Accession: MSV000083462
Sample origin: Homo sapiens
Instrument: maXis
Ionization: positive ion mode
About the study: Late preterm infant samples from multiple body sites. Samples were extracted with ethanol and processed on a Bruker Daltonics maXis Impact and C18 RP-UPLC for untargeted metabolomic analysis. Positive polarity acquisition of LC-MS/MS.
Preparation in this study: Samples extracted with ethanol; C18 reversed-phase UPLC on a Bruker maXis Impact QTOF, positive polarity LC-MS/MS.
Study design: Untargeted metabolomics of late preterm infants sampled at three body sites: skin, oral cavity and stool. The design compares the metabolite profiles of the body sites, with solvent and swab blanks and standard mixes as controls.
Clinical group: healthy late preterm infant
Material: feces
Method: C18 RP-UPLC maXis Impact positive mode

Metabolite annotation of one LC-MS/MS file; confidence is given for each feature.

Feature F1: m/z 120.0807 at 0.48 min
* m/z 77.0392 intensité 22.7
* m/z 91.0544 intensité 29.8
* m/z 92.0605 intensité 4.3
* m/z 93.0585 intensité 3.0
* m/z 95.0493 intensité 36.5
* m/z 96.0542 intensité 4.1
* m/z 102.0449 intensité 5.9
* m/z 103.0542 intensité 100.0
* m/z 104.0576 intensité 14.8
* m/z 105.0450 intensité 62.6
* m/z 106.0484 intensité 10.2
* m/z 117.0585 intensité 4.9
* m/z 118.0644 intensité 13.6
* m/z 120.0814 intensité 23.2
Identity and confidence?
Composition C8H10N+; not identified further. Confidence 1.00.
Assigned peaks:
- 77.0392: C6H5+ (loss of C2H5N)
- 91.0544: C7H7+ (loss of CH3N)
- 103.0542: C8H7+ (loss of NH3)
- 120.0814: C8H10N+ precursor

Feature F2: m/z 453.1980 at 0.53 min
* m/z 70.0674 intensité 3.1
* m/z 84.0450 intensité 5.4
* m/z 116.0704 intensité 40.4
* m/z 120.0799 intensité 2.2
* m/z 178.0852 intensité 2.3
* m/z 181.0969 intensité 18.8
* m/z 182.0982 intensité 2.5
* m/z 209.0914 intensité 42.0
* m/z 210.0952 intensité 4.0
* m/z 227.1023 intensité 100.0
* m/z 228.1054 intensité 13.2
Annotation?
Composition C20H29N4O8+; not identified further. Confidence 0.93.
Assigned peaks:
- 84.0450: C4H6NO+
- 116.0704: C5H10NO2+
- 181.0969: C9H13N2O2+
- 209.0914: C10H13N2O3+
- 227.1023: C10H15N2O4+

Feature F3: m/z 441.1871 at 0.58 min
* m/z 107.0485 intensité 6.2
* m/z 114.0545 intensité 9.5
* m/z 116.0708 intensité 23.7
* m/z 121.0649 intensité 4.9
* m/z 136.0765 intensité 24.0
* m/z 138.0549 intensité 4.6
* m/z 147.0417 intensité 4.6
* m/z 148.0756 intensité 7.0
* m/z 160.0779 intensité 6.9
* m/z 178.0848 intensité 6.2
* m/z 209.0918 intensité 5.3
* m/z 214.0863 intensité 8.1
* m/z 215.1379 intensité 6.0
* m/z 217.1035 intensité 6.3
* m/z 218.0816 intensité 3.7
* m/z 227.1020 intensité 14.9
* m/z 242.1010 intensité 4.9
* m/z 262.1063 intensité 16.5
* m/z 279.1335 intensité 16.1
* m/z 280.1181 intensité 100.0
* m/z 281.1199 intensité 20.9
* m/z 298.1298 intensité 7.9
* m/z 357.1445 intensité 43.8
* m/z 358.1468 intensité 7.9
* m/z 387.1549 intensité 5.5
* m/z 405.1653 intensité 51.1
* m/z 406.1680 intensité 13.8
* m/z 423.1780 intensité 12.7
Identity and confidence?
Ion C20H29N2O9+, likely [M+H]+ of C20H28N2O9; structure open. Class: Carboxylic acids and derivatives. Confidence 0.96.
Assigned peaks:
- 107.0485: C7H7O+
- 114.0545: C5H8NO2+
- 116.0708: C5H10NO2+
- 121.0649: C8H9O+
- 136.0765: C8H10NO+
- 138.0549: C7H8NO2+
- 147.0417: C4H7N2O4+
- 148.0756: C9H10NO+
- 160.0779: C10H10NO+
- 209.0918: C10H13N2O3+
- 214.0863: C13H12NO2+
- 215.1379: C10H19N2O3+
- 217.1035: C17H13+
- 227.1020: C10H15N2O4+
- 242.1010: C11H16NO5+ (loss of C9H13NO4)
- 262.1063: C14H16NO4+ (loss of C6H13NO5)
- 279.1335: C14H19N2O4+ (loss of C6H10O5)
- 280.1181: C14H18NO5+ (loss of C6H11NO4)
- 298.1298: C14H20NO6+ (loss of C6H9NO3)
- 357.1445: C19H21N2O5+ (loss of CH8O4)
- 387.1549: C20H23N2O6+ (loss of 3 H2O)
- 405.1653: C20H25N2O7+ (loss of 2 H2O)
- 423.1780: C20H27N2O8+ (loss of H2O)
Ranked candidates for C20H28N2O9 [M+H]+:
- O=C(CNC(Cc1ccc(O)cc1)C(=O)N1CCCC1C(=O)O)C(O)C(O)C(O)CO (in silico) 0.07
- O=C(O)C1CCCN1C(=O)C(Cc1ccc(O)cc1)NCC1(O)OC(CO)C(O)C1O (in silico) 0.06
- not listed 0.87

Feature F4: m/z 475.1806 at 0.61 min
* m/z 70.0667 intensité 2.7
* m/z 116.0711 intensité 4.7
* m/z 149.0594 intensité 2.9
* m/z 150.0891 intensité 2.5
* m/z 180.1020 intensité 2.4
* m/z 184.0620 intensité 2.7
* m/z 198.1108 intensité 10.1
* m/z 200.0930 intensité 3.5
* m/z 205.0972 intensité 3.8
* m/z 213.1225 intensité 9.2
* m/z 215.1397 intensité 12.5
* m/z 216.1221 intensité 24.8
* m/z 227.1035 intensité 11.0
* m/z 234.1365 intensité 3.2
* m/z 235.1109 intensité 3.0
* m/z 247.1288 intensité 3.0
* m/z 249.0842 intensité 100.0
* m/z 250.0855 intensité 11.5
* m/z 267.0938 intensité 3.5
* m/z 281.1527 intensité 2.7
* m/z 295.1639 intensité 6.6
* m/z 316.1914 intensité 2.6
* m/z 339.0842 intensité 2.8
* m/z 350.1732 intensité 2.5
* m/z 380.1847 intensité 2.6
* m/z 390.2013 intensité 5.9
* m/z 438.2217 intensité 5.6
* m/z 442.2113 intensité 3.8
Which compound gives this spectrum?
Composition C20H28N4NaO8+; not identified further. Confidence 0.96.
Assigned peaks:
- 116.0711: C5H10NO2+

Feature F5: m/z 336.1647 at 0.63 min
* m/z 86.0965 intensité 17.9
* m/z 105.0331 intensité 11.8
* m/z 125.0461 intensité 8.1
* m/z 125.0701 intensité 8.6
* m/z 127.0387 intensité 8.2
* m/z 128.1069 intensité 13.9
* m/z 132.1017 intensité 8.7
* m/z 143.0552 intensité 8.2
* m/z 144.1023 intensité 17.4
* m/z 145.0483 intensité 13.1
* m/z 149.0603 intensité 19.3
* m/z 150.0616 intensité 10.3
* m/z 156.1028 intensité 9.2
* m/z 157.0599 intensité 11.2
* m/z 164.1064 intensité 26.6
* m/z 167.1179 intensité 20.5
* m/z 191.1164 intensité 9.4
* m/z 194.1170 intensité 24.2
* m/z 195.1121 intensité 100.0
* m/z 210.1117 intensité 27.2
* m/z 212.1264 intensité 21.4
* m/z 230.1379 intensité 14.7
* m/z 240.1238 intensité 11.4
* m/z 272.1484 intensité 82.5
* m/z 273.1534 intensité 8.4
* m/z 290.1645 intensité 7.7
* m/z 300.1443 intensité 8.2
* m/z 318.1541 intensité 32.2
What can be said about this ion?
Ion C14H26NO8+, likely [M+H]+ of C14H25NO8; structure open. Confidence 0.91.
Assigned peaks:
- 86.0965: C5H12N+
- 105.0331: C7H5O+
- 125.0461: C3H9O5+
- 127.0387: C6H7O3+
- 128.1069: C7H14NO+
- 132.1017: C6H14NO2+
- 144.1023: C7H14NO2+ (loss of C7H12O6)
- 145.0483: C6H9O4+ (loss of C8H17NO4)
- 149.0603: C9H9O2+ (loss of C5H17NO6)
- 156.1028: C8H14NO2+ (loss of C6H12O6)
- 164.1064: C10H14NO+ (loss of C4H12O7)
- 194.1170: C11H16NO2+ (loss of C3H10O6)
- 210.1117: C11H16NO3+ (loss of C3H10O5)
- 212.1264: C11H18NO3+ (loss of C3H8O5)
- 230.1379: C11H20NO4+ (loss of C3H6O4)
- 240.1238: C12H18NO4+ (loss of C2H8O4)
- 272.1484: C13H22NO5+ (loss of CH2O2 + H2O)
- 300.1443: C14H22NO6+ (loss of 2 H2O)
- 318.1541: C14H24NO7+ (loss of H2O)

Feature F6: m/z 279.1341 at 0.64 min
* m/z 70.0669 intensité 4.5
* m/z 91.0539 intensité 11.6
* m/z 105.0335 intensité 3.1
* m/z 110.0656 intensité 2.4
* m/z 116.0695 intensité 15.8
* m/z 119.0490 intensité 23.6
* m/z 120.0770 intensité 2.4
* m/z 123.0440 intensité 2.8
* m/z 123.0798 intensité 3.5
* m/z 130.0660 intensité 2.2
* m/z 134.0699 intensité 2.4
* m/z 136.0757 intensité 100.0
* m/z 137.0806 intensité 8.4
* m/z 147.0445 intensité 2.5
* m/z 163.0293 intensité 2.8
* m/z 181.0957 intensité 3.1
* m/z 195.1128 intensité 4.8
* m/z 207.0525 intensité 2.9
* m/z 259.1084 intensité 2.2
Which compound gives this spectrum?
tyrosyl-proline, NC(Cc1ccc(O)cc1)C(=O)N1CCCC1C(=O)O or a close isomer (C14H18N2O4, [M+H]+). Class: Carboxylic acids and derivatives. Confidence 0.93.
Assigned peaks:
- 70.0669: C4H8N+
- 91.0539: C7H7+ (loss of C7H12N2O4)
- 116.0695: C5H10NO2+ (loss of C9H9NO2)
- 119.0490: C8H7O+ (loss of C6H12N2O3)
- 136.0757: C8H10NO+ (loss of C6H9NO3)
- 195.1128: C10H15N2O2+ (loss of C4H4O2)
Ranked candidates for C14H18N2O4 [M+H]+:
- tyrosyl-proline, NC(Cc1ccc(O)cc1)C(=O)N1CCCC1C(=O)O 0.93
- not listed 0.07

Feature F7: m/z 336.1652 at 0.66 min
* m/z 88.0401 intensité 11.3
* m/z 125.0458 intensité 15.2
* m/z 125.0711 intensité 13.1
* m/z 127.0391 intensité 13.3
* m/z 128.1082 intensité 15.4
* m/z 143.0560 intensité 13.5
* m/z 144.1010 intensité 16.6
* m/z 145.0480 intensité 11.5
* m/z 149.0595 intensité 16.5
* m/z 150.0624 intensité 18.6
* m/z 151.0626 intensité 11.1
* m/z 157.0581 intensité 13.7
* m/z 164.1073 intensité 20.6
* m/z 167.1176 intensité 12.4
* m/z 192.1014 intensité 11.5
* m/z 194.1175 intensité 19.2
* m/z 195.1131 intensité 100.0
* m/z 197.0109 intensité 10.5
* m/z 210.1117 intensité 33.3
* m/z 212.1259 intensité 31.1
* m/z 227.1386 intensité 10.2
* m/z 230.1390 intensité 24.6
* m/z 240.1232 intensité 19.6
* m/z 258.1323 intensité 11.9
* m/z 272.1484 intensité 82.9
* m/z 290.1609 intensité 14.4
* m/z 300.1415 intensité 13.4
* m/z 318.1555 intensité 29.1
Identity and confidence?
Ion C14H26NO8+, likely [M+H]+ of C14H25NO8; structure open. Class: Carboxylic acids and derivatives. Confidence 0.94.
Assigned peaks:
- 88.0401: C3H6NO2+
- 125.0458: C3H9O5+
- 127.0391: C6H7O3+
- 128.1082: C7H14NO+
- 144.1010: C7H14NO2+ (loss of C7H12O6)
- 149.0595: C9H9O2+ (loss of C5H17NO6)
- 164.1073: C10H14NO+ (loss of C4H12O7)
- 192.1014: C11H14NO2+ (loss of C3H12O6)
- 194.1175: C11H16NO2+ (loss of C3H10O6)
- 210.1117: C11H16NO3+ (loss of C3H10O5)
- 230.1390: C11H20NO4+ (loss of C3H6O4)
- 240.1232: C12H18NO4+ (loss of C2H8O4)
- 258.1323: C12H20NO5+ (loss of C2H6O3)
- 272.1484: C13H22NO5+ (loss of CH2O2 + H2O)
- 290.1609: C13H24NO6+ (loss of CH2O2)
- 300.1415: C14H22NO6+ (loss of 2 H2O)
- 318.1555: C14H24NO7+ (loss of H2O)

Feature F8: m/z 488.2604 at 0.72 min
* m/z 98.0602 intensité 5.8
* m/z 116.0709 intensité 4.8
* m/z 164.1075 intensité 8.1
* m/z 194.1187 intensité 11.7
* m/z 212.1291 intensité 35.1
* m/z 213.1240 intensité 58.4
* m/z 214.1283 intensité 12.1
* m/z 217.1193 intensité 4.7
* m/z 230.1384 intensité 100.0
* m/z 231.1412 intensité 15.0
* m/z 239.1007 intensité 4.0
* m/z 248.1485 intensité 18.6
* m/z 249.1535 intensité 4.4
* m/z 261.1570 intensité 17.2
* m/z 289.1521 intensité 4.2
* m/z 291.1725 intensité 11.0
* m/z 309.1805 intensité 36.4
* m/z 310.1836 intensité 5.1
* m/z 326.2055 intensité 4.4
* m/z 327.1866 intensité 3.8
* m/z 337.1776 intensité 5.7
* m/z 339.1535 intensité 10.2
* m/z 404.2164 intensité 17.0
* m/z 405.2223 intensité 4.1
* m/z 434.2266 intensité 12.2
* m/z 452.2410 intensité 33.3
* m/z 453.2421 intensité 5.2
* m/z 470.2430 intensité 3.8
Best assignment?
Ion C22H38N3O9+, likely [M+H]+ of C22H37N3O9; structure open. Confidence 0.94.
Assigned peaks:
- 98.0602: C5H8NO+
- 116.0709: C5H10NO2+
- 164.1075: C10H14NO+
- 194.1187: C11H16NO2+
- 212.1291: C11H18NO3+
- 213.1240: C10H17N2O3+
- 217.1193: C9H17N2O4+
- 230.1384: C11H20NO4+
- 248.1485: C11H22NO5+
- 309.1805: C16H25N2O4+ (loss of C6H13NO5)
- 337.1776: C17H25N2O5+ (loss of C5H13NO4)
- 452.2410: C22H34N3O7+ (loss of 2 H2O)
Ranked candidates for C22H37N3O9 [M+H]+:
- CC(C)CC(NCC(=O)C(O)C(O)C(O)CO)C(=O)N1CCCC1C(=O)N1CCCC1C(=O)O (in silico) 0.10
- CCC(C)C(NCC(=O)C(O)C(O)C(O)CO)C(=O)N1CCCC1C(=O)N1CCCC1C(=O)O (in silico) 0.06
- not listed 0.84

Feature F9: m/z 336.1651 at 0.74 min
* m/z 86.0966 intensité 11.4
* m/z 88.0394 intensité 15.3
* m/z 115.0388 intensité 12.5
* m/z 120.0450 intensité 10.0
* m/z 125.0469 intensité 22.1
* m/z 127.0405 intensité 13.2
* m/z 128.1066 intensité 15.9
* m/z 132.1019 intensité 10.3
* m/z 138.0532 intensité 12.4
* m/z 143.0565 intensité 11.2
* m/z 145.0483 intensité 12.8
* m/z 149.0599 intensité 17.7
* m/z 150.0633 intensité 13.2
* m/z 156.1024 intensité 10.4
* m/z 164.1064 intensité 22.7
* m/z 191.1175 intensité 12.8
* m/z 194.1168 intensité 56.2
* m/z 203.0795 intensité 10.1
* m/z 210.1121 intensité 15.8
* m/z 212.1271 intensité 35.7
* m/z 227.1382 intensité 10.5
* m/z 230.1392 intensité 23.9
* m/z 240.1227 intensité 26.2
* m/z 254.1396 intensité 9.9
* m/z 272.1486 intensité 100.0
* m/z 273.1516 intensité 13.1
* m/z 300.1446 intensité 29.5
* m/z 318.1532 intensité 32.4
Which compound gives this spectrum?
Ion C14H26NO8+, likely [M+H]+ of C14H25NO8; structure open. Class: Carboxylic acids and derivatives. Confidence 0.98.
Assigned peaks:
- 86.0966: C5H12N+
- 88.0394: C3H6NO2+
- 115.0388: C5H7O3+
- 120.0450: C7H6NO+
- 127.0405: C6H7O3+
- 128.1066: C7H14NO+
- 132.1019: C6H14NO2+
- 145.0483: C6H9O4+ (loss of C8H17NO4)
- 149.0599: C9H9O2+ (loss of C5H17NO6)
- 156.1024: C8H14NO2+ (loss of C6H12O6)
- 164.1064: C10H14NO+ (loss of C4H12O7)
- 194.1168: C11H16NO2+ (loss of C3H10O6)
- 210.1121: C11H16NO3+ (loss of C3H10O5)
- 212.1271: C11H18NO3+ (loss of C3H8O5)
- 230.1392: C11H20NO4+ (loss of C3H6O4)
- 240.1227: C12H18NO4+ (loss of C2H8O4)
- 254.1396: C13H20NO4+ (loss of CH6O4)
- 272.1486: C13H22NO5+ (loss of CH2O2 + H2O)
- 300.1446: C14H22NO6+ (loss of 2 H2O)
- 318.1532: C14H24NO7+ (loss of H2O)

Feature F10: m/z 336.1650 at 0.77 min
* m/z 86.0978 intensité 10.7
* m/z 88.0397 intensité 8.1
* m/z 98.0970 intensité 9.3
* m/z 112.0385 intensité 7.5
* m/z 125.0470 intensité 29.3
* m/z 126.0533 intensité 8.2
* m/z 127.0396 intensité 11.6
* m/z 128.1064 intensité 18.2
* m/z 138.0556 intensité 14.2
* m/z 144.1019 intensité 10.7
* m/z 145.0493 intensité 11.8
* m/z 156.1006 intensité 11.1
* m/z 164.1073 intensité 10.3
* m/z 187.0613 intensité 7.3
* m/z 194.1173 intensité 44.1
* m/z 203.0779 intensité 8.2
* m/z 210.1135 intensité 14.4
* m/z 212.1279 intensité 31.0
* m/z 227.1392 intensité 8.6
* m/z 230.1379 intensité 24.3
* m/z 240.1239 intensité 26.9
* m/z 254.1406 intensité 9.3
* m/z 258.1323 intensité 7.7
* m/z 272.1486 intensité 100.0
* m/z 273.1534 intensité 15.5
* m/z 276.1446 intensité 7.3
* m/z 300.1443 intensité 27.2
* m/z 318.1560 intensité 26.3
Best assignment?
Ion C14H26NO8+, likely [M+H]+ of C14H25NO8; structure open. Class: Carboxylic acids and derivatives. Confidence 0.99.
Assigned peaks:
- 86.0978: C5H12N+
- 88.0397: C3H6NO2+
- 98.0970: C6H12N+
- 112.0385: C5H6NO2+
- 127.0396: C6H7O3+
- 128.1064: C7H14NO+
- 138.0556: C7H8NO2+ (loss of C7H18O6)
- 144.1019: C7H14NO2+ (loss of C7H12O6)
- 145.0493: C6H9O4+ (loss of C8H17NO4)
- 156.1006: C8H14NO2+ (loss of C6H12O6)
- 164.1073: C10H14NO+ (loss of C4H12O7)
- 187.0613: C8H11O5+ (loss of C6H15NO3)
- 194.1173: C11H16NO2+ (loss of C3H10O6)
- 210.1135: C11H16NO3+ (loss of C3H10O5)
- 212.1279: C11H18NO3+ (loss of C3H8O5)
- 230.1379: C11H20NO4+ (loss of C3H6O4)
- 240.1239: C12H18NO4+ (loss of C2H8O4)
- 254.1406: C13H20NO4+ (loss of CH6O4)
- 258.1323: C12H20NO5+ (loss of C2H6O3)
- 272.1486: C13H22NO5+ (loss of CH2O2 + H2O)
- 276.1446: C12H22NO6+ (loss of C2H4O2)
- 300.1443: C14H22NO6+ (loss of 2 H2O)
- 318.1560: C14H24NO7+ (loss of H2O)

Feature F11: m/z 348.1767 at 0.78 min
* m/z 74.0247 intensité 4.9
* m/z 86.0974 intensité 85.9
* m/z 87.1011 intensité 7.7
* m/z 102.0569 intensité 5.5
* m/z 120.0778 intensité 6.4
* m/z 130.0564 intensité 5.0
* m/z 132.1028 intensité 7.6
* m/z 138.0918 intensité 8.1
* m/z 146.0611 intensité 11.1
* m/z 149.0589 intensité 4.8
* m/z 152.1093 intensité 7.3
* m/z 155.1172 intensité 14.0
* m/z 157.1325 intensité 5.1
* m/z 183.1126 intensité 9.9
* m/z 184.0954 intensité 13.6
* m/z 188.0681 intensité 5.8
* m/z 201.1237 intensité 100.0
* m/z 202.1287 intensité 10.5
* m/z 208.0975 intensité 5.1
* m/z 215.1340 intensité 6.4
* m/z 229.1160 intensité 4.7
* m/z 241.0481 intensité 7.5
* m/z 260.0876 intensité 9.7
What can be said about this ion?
Ion C14H26N3O7+, likely [M+H]+ of C14H25N3O7; structure open. Confidence 0.95.
Assigned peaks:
- 74.0247: C2H4NO2+
- 86.0974: C5H12N+
- 102.0569: C4H8NO2+
- 120.0778: C3H10N3O2+
- 132.1028: C6H14NO2+
- 138.0918: C8H12NO+
- 146.0611: C9H8NO+
- 152.1093: C9H14NO+ (loss of C5H12N2O6)
- 155.1172: C8H15N2O+ (loss of C6H11NO6)
- 157.1325: C8H17N2O+ (loss of C6H9NO6)
- 183.1126: C9H15N2O2+ (loss of C5H11NO5)
- 188.0681: C6H10N3O4+ (loss of C8H16O3)
- 201.1237: C9H17N2O3+ (loss of C5H9NO4)
- 208.0975: C11H14NO3+ (loss of C3H12N2O4)
- 260.0876: C9H14N3O6+ (loss of C5H12O)
Ranked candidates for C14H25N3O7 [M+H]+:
- Asp-Leu-Thr, CC(C)CC(NC(=O)C(N)CC(=O)O)C(=O)NC(C(=O)O)C(C)O 0.19
- Asp-Ile-Thr, CCC(C)C(NC(=O)C(N)CC(=O)O)C(=O)NC(C(=O)O)C(C)O 0.13
- not listed 0.68

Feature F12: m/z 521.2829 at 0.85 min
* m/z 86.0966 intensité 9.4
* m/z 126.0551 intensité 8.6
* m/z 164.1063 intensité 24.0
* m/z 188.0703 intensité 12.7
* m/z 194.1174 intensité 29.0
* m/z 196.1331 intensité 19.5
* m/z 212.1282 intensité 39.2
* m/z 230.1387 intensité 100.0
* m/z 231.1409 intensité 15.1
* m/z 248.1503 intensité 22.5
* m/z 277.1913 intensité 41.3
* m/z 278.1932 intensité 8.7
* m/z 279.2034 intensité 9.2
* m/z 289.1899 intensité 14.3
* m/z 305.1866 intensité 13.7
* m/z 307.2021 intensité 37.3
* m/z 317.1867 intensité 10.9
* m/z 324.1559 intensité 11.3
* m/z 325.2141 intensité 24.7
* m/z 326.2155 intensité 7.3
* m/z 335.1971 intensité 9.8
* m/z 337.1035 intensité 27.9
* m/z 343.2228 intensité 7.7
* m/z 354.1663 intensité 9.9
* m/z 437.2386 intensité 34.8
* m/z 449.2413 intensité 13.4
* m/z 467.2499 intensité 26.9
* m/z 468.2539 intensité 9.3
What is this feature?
Ion C22H41N4O10+, likely [M+H]+ of C22H40N4O10; structure open. Class: Carboxylic acids and derivatives. Confidence 0.91.
Assigned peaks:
- 86.0966: C5H12N+
- 126.0551: C6H8NO2+
- 188.0703: C11H10NO2+
- 194.1174: C11H16NO2+
- 196.1331: C11H18NO2+
- 212.1282: C11H18NO3+
- 230.1387: C11H20NO4+
- 248.1503: C11H22NO5+
- 277.1913: C16H25N2O2+
- 279.2034: C11H27N4O4+
- 289.1899: C12H25N4O4+
- 317.1867: C13H25N4O5+
- 325.2141: C17H29N2O4+ (loss of C5H12N2O6)
- 335.1971: C13H27N4O6+ (loss of C9H14O4)
- 337.1035: C10H17N4O9+ (loss of C12H24O)
- 467.2499: C22H35N4O7+ (loss of 3 H2O)
